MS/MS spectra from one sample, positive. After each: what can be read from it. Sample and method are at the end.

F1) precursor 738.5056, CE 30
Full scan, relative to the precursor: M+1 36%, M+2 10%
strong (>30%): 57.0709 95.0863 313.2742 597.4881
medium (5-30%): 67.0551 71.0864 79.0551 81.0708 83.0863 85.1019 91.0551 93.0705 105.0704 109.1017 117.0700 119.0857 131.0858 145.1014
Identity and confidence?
Level 3: PE 36:5 | C41H72NO8P | [M+H]+. RT 2.7 min.
Annotated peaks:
57.0709: C4H9+
67.0551: C5H7+
71.0864: C5H11+
79.0551: C6H7+
81.0708: C6H9+
83.0863: C6H11+
85.1019: C6H13+
91.0551: C7H7+
93.0705: C7H9+
95.0863: C7H11+
105.0704: C8H9+
109.1017: C8H13+
117.0700: C9H9+
119.0857: C9H11+
131.0858: C10H11+
145.1014: C11H13+
313.2742: C19H37O3+

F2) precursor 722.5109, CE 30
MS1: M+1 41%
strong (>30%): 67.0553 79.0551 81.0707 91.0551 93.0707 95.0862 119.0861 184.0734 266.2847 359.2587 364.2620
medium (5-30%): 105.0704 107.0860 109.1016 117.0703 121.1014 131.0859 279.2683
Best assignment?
Ion formula C41H73NO7P+; adduct and structure open. RT 2.8 min.
Annotated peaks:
67.0553: C5H7+
79.0551: C6H7+
81.0707: C6H9+
91.0551: C7H7+
93.0707: C7H9+
95.0862: C7H11+
105.0704: C8H9+
107.0860: C8H11+
109.1016: C8H13+
117.0703: C9H9+
119.0861: C9H11+
121.1014: C9H13+
131.0859: C10H11+
184.0734: C5H15NO4P+
266.2847: C18H36N+
279.2683: C19H35O+
359.2587: C23H35O3+
364.2620: C18H39NO4P+

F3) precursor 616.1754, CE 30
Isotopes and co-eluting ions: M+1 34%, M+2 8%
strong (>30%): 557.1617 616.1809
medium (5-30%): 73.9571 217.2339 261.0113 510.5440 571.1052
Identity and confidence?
No confident match or formula. RT 2.7 min.

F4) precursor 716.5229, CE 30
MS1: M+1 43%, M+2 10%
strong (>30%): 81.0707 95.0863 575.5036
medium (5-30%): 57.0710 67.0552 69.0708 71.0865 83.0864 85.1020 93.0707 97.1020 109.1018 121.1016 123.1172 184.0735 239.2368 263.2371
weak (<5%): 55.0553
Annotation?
Ion formula C39H75NO8P+; adduct and structure open. Class: Glycerophospholipids. RT 2.8 min.
Annotated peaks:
55.0553: C4H7+
57.0710: C4H9+
67.0552: C5H7+
69.0708: C5H9+
71.0865: C5H11+
81.0707: C6H9+
83.0864: C6H11+
85.1020: C6H13+
93.0707: C7H9+
95.0863: C7H11+
97.1020: C7H13+
109.1018: C8H13+
121.1016: C9H13+
123.1172: C9H15+
184.0735: C5H15NO4P+
263.2371: C18H31O+
575.5036: C37H67O4+

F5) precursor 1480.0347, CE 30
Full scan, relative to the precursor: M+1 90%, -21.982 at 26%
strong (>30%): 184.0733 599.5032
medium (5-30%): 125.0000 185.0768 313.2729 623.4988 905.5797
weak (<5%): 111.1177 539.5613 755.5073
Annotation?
Lipid PE 36:4 (C41H74NO8P, [2M+H]+); chains and positions are not fixed. Another ion of the same compound would help confirm this. RT 2.8 min.
Annotated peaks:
111.1177: C8H15+
125.0000: C2H6O4P+
184.0733: C9H12O4+•

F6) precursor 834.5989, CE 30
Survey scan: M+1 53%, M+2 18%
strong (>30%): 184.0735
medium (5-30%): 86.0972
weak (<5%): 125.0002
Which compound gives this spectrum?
Lipid PC 40:6 (C48H84NO8P, [M+H]+); chains and positions are not fixed. RT 2.8 min.
Annotated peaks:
86.0972: C5H12N+
125.0002: C2H6O4P+
184.0735: C5H15NO4P+

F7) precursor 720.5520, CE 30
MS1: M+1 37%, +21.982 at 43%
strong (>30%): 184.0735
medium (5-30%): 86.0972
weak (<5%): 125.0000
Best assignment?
Fragments are those of a phosphatidylcholine. Mass fits PC 31:0, C39H78NO8P, as [M+H]+. RT 2.7 min.
Annotated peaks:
86.0972: C5H12N+
184.0735: C5H15NO4P+

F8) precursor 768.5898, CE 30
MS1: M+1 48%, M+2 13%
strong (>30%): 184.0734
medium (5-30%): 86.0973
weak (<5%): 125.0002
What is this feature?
ether phosphatidylcholine; PC O-36:4; C44H82NO7P; [M+H]+. RT 2.8 min.
Annotated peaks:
86.0973: C5H12N+
184.0734: C5H15NO4P+

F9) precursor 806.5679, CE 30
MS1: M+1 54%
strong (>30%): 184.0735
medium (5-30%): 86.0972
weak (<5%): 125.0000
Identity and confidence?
Level 3: PC 38:6 | C46H80NO8P | [M+H]+. RT 2.8 min.
Annotated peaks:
86.0972: C5H12N+
125.0000: C2H6O4P+
184.0735: C5H15NO4P+

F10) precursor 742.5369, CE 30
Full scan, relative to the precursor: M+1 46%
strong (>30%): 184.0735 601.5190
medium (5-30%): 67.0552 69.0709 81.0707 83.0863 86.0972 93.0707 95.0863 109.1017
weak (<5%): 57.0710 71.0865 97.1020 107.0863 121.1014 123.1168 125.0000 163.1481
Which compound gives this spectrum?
Ion formula C41H77NO8P+; adduct and structure open. Class: Glycerophospholipids. RT 2.8 min.
Annotated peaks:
57.0710: C4H9+
67.0552: C5H7+
69.0709: C5H9+
71.0865: C5H11+
81.0707: C6H9+
83.0863: C6H11+
86.0972: C5H12N+
93.0707: C7H9+
95.0863: C7H11+
97.1020: C7H13+
109.1017: C8H13+
121.1014: C9H13+
184.0735: C5H15NO4P+

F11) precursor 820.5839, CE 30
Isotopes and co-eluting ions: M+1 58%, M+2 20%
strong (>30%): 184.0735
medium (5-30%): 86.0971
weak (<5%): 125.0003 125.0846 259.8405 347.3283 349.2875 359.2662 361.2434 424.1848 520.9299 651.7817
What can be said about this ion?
Ion formula C47H83NO8P+; adduct and structure open. Class: Glycerophospholipids. RT 2.8 min.
Annotated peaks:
86.0971: C5H12N+
184.0735: C5H15NO4P+

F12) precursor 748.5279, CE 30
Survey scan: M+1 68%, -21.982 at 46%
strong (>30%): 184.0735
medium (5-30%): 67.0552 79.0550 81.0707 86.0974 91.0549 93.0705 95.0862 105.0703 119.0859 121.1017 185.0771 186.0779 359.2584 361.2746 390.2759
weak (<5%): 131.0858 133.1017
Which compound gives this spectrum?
Ion formula C43H75NO7P+; adduct and structure open. Class: Glycerophospholipids. RT 2.8 min.
Annotated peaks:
67.0552: C5H7+
79.0550: C6H7+
81.0707: C6H9+
86.0974: C5H12N+
91.0549: C7H7+
93.0705: C7H9+
95.0862: C7H11+
105.0703: C8H9+
119.0859: C9H11+
121.1017: C9H13+
131.0858: C10H11+
133.1017: C10H13+
184.0735: C5H15NO4P+
359.2584: C23H35O3+
361.2746: C23H37O3+

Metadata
Sample origin: Homo sapiens
Instrument: Thermo Q Exactive Orbitrap
Study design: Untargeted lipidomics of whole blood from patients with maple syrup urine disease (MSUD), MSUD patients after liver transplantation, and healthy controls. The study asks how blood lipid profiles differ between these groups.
Clinical group: MSUD after liver transplant
Extract: methanol
Method: reversed-phase C18, positive mode
Material: whole blood
Sample metadata: disease state: Pool of MSUD with transplant
Study: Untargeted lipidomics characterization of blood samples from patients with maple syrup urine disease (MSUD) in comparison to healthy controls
